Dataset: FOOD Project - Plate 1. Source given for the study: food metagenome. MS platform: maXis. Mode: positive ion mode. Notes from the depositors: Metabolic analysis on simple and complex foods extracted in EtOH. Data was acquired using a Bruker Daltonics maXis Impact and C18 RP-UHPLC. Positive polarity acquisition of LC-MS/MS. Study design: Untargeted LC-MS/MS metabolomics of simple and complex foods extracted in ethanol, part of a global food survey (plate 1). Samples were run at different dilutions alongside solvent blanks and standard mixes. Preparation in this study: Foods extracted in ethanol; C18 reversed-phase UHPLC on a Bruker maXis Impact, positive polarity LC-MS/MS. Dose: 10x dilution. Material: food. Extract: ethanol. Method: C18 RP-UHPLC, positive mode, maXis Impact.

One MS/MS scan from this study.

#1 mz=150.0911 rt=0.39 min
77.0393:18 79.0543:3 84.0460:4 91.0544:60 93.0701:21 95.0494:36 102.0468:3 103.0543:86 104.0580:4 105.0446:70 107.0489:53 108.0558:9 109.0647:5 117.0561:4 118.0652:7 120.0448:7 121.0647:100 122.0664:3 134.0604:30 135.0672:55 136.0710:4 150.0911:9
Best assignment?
Composition C9H12NO+; not identified further. Estimated probability 1.00.
Assigned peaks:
- 77.0393: C6H5+ (C3H7NO lost)
- 91.0544: C7H7+ (C2H5NO lost)
- 93.0701: C7H9+ (C2H3NO lost)
- 95.0494: C6H7O+ (C3H5N lost)
- 103.0543: C8H7+ (CH5NO lost)
- 107.0489: C7H7O+ (C2H5N lost)
- 109.0647: C7H9O+ (C2H3N lost)
- 118.0652: C8H8N+ (CH4O lost)
- 120.0448: C7H6NO+ (C2H6 lost)
- 121.0647: C8H9O+ (CH3N lost)
- 134.0604: C8H8NO+ (CH4 lost)
- 135.0672: C8H9NO+•
- 150.0911: C9H12NO+ precursor
